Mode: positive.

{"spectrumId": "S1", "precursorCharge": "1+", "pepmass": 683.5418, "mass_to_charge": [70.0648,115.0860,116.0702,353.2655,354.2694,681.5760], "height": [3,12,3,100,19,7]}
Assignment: Composition C38H76NaO8+; not identified further. Confidence 0.91. It comes off at 887 s.

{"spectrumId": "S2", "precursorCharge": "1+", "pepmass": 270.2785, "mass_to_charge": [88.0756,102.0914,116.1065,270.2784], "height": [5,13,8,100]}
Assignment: Likely formula C17H35NO ([M+H]+, ion C17H36NO+). Likely class: Fatty Acyls. Confidence 1.00. It comes off at 893 s.
Assigned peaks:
- 270.2784 precursor
- 116.1065 C6H14NO+
- 102.0914 C5H12NO+
- 88.0756 C4H10NO+

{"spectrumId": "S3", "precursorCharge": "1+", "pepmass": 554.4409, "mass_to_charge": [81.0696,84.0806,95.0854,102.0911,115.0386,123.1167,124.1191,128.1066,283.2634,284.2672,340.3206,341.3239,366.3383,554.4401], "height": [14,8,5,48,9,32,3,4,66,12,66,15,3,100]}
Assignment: Composition C32H60NO6+; not identified further. Likely class: Fatty Acyls. Confidence 0.96. It comes off at 912 s.
Assigned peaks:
- 554.4401 precursor
- 340.3206 C21H42NO2+
- 283.2634 C18H35O2+
- 128.1066 C7H14NO+
- 123.1167 C9H15+
- 115.0386 C5H7O3+
- 102.0911 C5H12NO+
- 95.0854 C7H11+
- 84.0806 C5H10N+
- 81.0696 C6H9+

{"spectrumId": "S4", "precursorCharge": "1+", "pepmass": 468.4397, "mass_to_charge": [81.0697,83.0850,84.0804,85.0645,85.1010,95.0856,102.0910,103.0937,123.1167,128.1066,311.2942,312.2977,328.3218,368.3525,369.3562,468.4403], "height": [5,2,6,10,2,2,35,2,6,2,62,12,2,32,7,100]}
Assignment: Likely formula C29H57NO3 ([M+H]+, ion C29H58NO3+). Likely class: Fatty Acyls. Confidence 0.93. It comes off at 920 s.
Assigned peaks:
- 468.4403 precursor
- 368.3525 C23H46NO2+
- 311.2942 C20H39O2+
- 123.1167 C9H15+
- 102.0910 C5H12NO+
- 85.0645 C5H9O+
- 84.0804 C5H10N+
- 81.0697 C6H9+
Ranked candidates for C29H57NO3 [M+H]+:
- 59% CCCCCCCCCCCCCCCCCC(=O)OCCN1C(C)(C)CC(O)CC1(C)C
- 41% none of these

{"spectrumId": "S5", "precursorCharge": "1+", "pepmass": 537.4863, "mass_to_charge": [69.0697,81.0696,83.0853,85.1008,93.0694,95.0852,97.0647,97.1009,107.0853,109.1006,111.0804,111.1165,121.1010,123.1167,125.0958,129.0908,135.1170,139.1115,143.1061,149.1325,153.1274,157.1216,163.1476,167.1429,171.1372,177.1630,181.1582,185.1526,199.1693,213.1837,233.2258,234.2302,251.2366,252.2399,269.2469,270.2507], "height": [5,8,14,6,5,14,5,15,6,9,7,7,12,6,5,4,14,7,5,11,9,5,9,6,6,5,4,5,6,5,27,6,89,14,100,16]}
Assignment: Composition C34H65O4+; not identified further. Likely class: Fatty Acyls. Confidence 1.00. It comes off at 922 s.
Assigned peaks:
- 269.2469 C17H33O2+
- 251.2366 C17H31O+
- 233.2258 C17H29+
- 213.1837 C13H25O2+
- 199.1693 C12H23O2+
- 185.1526 C11H21O2+
- 181.1582 C12H21O+
- 177.1630 C13H21+
- 171.1372 C10H19O2+
- 167.1429 C11H19O+
- 163.1476 C12H19+
- 157.1216 C9H17O2+
- 153.1274 C10H17O+
- 149.1325 C11H17+
- 143.1061 C8H15O2+
- 139.1115 C9H15O+
- 135.1170 C10H15+
- 129.0908 C7H13O2+
- 125.0958 C8H13O+
- 123.1167 C9H15+
- 121.1010 C9H13+
- 111.1165 C8H15+
- 111.0804 C7H11O+
- 109.1006 C8H13+
- 107.0853 C8H11+
- 97.1009 C7H13+
- 97.0647 C6H9O+
- 95.0852 C7H11+
- 93.0694 C7H9+
- 85.1008 C6H13+
- 83.0853 C6H11+
- 81.0696 C6H9+
- 69.0697 C5H9+

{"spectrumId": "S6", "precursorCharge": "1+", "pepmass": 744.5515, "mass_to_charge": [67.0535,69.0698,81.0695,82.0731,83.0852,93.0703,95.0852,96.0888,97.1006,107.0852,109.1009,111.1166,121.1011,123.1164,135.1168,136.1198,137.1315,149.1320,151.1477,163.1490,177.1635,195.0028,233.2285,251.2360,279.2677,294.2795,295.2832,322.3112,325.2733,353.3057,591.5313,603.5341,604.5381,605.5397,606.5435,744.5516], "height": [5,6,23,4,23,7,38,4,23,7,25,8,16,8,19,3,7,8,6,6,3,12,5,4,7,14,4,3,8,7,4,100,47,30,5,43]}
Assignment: Fragments are those of a phosphatidylethanolamine. Mass fits PE 36:2, C41H78NO8P, as [M+H]+. It comes off at 925 s.
Assigned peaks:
- 744.5516 precursor
- 603.5341 C39H71O4+
- 591.5313 C38H71O4+
- 353.3057 C22H41O3+
- 325.2733 C20H37O3+
- 294.2795 C19H36NO+
- 279.2677 C19H35O+
- 251.2360 C17H31O+
- 151.1477 C11H19+
- 149.1320 C11H17+
- 137.1315 C10H17+
- 135.1168 C10H15+
- 123.1164 C9H15+
- 121.1011 C9H13+
- 111.1166 C8H15+
- 109.1009 C8H13+
- 107.0852 C8H11+
- 97.1006 C7H13+
- 95.0852 C7H11+
- 93.0703 C7H9+
- 83.0852 C6H11+
- 81.0695 C6H9+
- 69.0698 C5H9+
- 67.0535 C5H7+

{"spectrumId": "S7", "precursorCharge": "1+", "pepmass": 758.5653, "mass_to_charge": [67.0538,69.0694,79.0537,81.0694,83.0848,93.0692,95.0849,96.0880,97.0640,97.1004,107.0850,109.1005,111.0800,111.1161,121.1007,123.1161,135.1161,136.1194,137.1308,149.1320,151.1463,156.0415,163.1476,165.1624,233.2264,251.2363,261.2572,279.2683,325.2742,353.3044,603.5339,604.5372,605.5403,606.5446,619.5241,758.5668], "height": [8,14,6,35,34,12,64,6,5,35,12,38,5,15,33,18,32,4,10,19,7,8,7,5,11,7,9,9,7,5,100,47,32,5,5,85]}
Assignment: Composition C42H81NO8P+; not identified further. Likely class: Glycerophospholipids. Confidence 0.99. It comes off at 977 s.
Assigned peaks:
- 758.5668 precursor
- 619.5241 C39H71O5+
- 603.5339 C39H71O4+
- 353.3044 C22H41O3+
- 325.2742 C20H37O3+
- 279.2683 C19H35O+
- 261.2572 C19H33+
- 251.2363 C17H31O+
- 233.2264 C17H29+
- 165.1624 C12H21+
- 163.1476 C12H19+
- 156.0415 C3H11NO4P+
- 149.1320 C11H17+
- 135.1161 C10H15+
- 123.1161 C9H15+
- 121.1007 C9H13+
- 111.1161 C8H15+
- 111.0800 C7H11O+
- 109.1005 C8H13+
- 107.0850 C8H11+
- 97.1004 C7H13+
- 97.0640 C6H9O+
- 95.0849 C7H11+
- 93.0692 C7H9+
- 83.0848 C6H11+
- 81.0694 C6H9+
- 79.0537 C6H7+
- 69.0694 C5H9+
- 67.0538 C5H7+

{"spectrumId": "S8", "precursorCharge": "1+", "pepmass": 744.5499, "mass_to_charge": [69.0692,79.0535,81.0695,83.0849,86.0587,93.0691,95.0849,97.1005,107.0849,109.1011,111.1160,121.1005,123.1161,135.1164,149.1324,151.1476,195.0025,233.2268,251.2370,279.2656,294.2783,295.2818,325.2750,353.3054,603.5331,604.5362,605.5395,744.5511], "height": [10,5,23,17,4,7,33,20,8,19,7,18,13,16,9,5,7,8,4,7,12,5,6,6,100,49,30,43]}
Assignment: Lipid: PE 36:2 (C41H78NO8P, [M+H]+). It comes off at 990 s.
Assigned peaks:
- 744.5511 precursor
- 603.5331 C39H71O4+
- 353.3054 C22H41O3+
- 294.2783 C19H36NO+
- 251.2370 C17H31O+
- 233.2268 C17H29+
- 151.1476 C11H19+
- 149.1324 C11H17+
- 135.1164 C10H15+
- 123.1161 C9H15+
- 121.1005 C9H13+
- 111.1160 C8H15+
- 109.1011 C8H13+
- 107.0849 C8H11+
- 97.1005 C7H13+
- 95.0849 C7H11+
- 93.0691 C7H9+
- 83.0849 C6H11+
- 81.0695 C6H9+
- 79.0535 C6H7+
- 69.0692 C5H9+

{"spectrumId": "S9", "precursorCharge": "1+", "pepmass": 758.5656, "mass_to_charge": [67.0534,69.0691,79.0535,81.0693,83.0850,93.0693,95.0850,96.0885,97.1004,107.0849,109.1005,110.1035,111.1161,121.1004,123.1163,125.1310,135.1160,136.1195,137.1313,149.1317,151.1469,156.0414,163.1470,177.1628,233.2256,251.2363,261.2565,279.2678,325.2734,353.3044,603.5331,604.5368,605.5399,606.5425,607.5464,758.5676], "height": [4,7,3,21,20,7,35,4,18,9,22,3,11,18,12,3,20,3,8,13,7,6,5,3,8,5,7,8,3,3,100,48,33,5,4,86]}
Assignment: Composition C42H81NO8P+; not identified further. Likely class: Glycerophospholipids. Confidence 0.99. It comes off at 1037 s.
Assigned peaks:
- 758.5676 precursor
- 603.5331 C39H71O4+
- 279.2678 C19H35O+
- 261.2565 C19H33+
- 251.2363 C17H31O+
- 233.2256 C17H29+
- 163.1470 C12H19+
- 156.0414 C3H11NO4P+
- 151.1469 C11H19+
- 149.1317 C11H17+
- 137.1313 C10H17+
- 135.1160 C10H15+
- 123.1163 C9H15+
- 121.1004 C9H13+
- 111.1161 C8H15+
- 109.1005 C8H13+
- 107.0849 C8H11+
- 97.1004 C7H13+
- 95.0850 C7H11+
- 93.0693 C7H9+
- 83.0850 C6H11+
- 81.0693 C6H9+
- 69.0691 C5H9+

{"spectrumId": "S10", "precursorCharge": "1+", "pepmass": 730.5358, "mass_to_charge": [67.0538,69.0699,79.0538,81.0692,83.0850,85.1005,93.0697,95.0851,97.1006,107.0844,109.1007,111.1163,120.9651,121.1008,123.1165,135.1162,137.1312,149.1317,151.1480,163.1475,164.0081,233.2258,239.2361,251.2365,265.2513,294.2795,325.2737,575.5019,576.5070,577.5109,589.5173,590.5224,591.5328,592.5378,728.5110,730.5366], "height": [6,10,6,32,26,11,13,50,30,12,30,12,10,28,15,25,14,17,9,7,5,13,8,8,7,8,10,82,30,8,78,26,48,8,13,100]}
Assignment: Fragments are those of a phosphatidylethanolamine. Mass fits PE 35:2, C40H76NO8P, as [M+H]+. It comes off at 1040 s.
Assigned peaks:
- 730.5366 precursor
- 591.5328 C38H71O4+
- 589.5173 C38H69O4+
- 575.5019 C37H67O4+
- 325.2737 C20H37O3+
- 294.2795 C19H36NO+
- 265.2513 C18H33O+
- 251.2365 C17H31O+
- 239.2361 C16H31O+
- 233.2258 C17H29+
- 163.1475 C12H19+
- 151.1480 C11H19+
- 149.1317 C11H17+
- 137.1312 C10H17+
- 135.1162 C10H15+
- 123.1165 C9H15+
- 121.1008 C9H13+
- 111.1163 C8H15+
- 109.1007 C8H13+
- 107.0844 C8H11+
- 97.1006 C7H13+
- 95.0851 C7H11+
- 93.0697 C7H9+
- 85.1005 C6H13+
- 83.0850 C6H11+
- 81.0692 C6H9+
- 79.0538 C6H7+
- 69.0699 C5H9+
- 67.0538 C5H7+

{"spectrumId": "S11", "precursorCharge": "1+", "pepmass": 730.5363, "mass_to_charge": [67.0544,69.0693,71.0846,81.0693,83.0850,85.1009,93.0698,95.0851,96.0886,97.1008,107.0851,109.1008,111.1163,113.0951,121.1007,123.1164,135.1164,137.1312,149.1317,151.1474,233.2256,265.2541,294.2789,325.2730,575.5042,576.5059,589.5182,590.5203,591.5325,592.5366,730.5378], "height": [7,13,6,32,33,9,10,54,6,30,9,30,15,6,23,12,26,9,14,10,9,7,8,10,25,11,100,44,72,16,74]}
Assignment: PE 35:2, C40H76NO8P, [M+H]+; phosphatidylethanolamine by its class-specific fragments. It comes off at 1084 s.
Assigned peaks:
- 730.5378 precursor
- 591.5325 C38H71O4+
- 589.5182 C38H69O4+
- 575.5042 C37H67O4+
- 325.2730 C20H37O3+
- 294.2789 C19H36NO+
- 233.2256 C17H29+
- 151.1474 C11H19+
- 149.1317 C11H17+
- 137.1312 C10H17+
- 135.1164 C10H15+
- 123.1164 C9H15+
- 121.1007 C9H13+
- 113.0951 C7H13O+
- 111.1163 C8H15+
- 109.1008 C8H13+
- 107.0851 C8H11+
- 97.1008 C7H13+
- 95.0851 C7H11+
- 93.0698 C7H9+
- 85.1009 C6H13+
- 83.0850 C6H11+
- 81.0693 C6H9+
- 71.0846 C5H11+
- 69.0693 C5H9+
- 67.0544 C5H7+

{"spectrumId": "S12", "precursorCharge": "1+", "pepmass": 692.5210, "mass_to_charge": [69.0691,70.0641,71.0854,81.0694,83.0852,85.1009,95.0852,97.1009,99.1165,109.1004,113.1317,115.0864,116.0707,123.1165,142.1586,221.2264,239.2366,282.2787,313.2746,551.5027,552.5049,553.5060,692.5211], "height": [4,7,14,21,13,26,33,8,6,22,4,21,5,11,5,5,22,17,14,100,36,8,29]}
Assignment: Fragments are those of a phosphatidylethanolamine. Mass fits PE 32:0, C37H74NO8P, as [M+H]+. It comes off at 1159 s.
Assigned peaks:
- 692.5211 precursor
- 551.5027 C35H67O4+
- 313.2746 C19H37O3+
- 282.2787 C18H36NO+
- 239.2366 C16H31O+
- 221.2264 C16H29+
- 142.1586 C9H20N+
- 123.1165 C9H15+
- 116.0707 C5H10NO2+
- 113.1317 C8H17+
- 109.1004 C8H13+
- 99.1165 C7H15+
- 97.1009 C7H13+
- 95.0852 C7H11+
- 85.1009 C6H13+
- 83.0852 C6H11+
- 81.0694 C6H9+
- 71.0854 C5H11+
- 70.0641 C4H8N+
- 69.0691 C5H9+

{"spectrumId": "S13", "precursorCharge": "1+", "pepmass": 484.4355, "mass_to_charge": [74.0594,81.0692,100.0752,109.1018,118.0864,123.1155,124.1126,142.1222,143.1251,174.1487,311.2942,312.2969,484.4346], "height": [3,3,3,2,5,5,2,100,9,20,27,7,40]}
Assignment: Best ion formula, uncertain: C29H58NO4+. Likely class: Fatty Acyls. Confidence 0.82. It comes off at 1168 s.
Assigned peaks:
- 484.4346 precursor
- 311.2942 C20H39O2+
- 174.1487 C9H20NO2+
- 142.1222 C8H16NO+
- 123.1155 C9H15+
- 118.0864 C5H12NO2+

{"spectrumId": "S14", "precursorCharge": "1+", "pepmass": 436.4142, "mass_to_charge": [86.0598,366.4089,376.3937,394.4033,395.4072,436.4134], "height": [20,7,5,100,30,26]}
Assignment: Composition C28H54NO2+; not identified further. Another ion of the same compound would help confirm this. Confidence 0.93. It comes off at 1172 s.
Assigned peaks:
- 436.4134 precursor
- 394.4033 C26H52NO+ loss of C2H2O
- 376.3937 C26H50N+ loss of C2H4O2
- 366.4089 C25H52N+ loss of C3H2O2
- 86.0598 C4H8NO+

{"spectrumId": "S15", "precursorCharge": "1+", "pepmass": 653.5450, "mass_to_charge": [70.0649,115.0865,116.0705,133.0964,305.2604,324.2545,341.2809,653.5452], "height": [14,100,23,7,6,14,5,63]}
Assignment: Composition C38H73N2O6+; not identified further. Likely class: Carboxylic acids and derivatives. Confidence 1.00. It comes off at 1207 s.
Assigned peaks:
- 653.5452 precursor
- 133.0964 C5H13N2O2+
- 116.0705 C5H10NO2+
- 115.0865 C5H11N2O+
- 70.0649 C4H8N+

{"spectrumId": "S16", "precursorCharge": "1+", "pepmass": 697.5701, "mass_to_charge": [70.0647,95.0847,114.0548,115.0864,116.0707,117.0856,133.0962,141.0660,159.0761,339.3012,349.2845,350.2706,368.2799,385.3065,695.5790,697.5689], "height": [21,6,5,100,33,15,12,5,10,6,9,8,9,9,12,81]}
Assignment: Likely formula C40H76N2O7 ([M+H]+, ion C40H77N2O7+). Likely class: Carboxylic acids and derivatives. Confidence 0.96. It comes off at 1290 s.
Assigned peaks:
- 697.5689 precursor
- 385.3065 C21H41N2O4+
- 368.2799 C21H38NO4+
- 349.2845 C21H37N2O2+
- 339.3012 C20H39N2O2+
- 159.0761 C6H11N2O3+
- 141.0660 C6H9N2O2+
- 133.0962 C5H13N2O2+
- 116.0707 C5H10NO2+
- 115.0864 C5H11N2O+
- 114.0548 C5H8NO2+
- 95.0847 C7H11+
- 70.0647 C4H8N+

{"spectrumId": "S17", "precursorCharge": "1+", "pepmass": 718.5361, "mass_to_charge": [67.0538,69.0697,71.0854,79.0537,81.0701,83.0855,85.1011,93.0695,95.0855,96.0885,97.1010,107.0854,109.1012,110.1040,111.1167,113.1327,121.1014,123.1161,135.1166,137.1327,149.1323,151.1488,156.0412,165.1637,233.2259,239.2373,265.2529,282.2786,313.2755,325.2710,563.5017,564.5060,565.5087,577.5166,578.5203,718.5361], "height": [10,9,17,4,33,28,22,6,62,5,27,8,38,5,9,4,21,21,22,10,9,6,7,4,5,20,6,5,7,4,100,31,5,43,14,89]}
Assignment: PE 34:1, C39H76NO8P, [M+H]+; phosphatidylethanolamine by its class-specific fragments. It comes off at 1365 s.
Assigned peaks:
- 718.5361 precursor
- 577.5166 C37H69O4+
- 563.5017 C36H67O4+
- 325.2710 C20H37O3+
- 282.2786 C18H36NO+
- 265.2529 C18H33O+
- 239.2373 C16H31O+
- 233.2259 C17H29+
- 165.1637 C12H21+
- 156.0412 C3H11NO4P+
- 149.1323 C11H17+
- 137.1327 C10H17+
- 135.1166 C10H15+
- 123.1161 C9H15+
- 121.1014 C9H13+
- 113.1327 C8H17+
- 111.1167 C8H15+
- 109.1012 C8H13+
- 107.0854 C8H11+
- 97.1010 C7H13+
- 95.0855 C7H11+
- 93.0695 C7H9+
- 85.1011 C6H13+
- 83.0855 C6H11+
- 81.0701 C6H9+
- 79.0537 C6H7+
- 71.0854 C5H11+
- 69.0697 C5H9+
- 67.0538 C5H7+

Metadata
Species: Burkholderia cenocepacia
Mass spectrometer: impact II
Extract: ethyl acetate
Method: positive mode, impact II
Strain: K56-2
Genotype: hmgA mutant (pyomelanin-producing)
Medium: M9 minimal medium
Project: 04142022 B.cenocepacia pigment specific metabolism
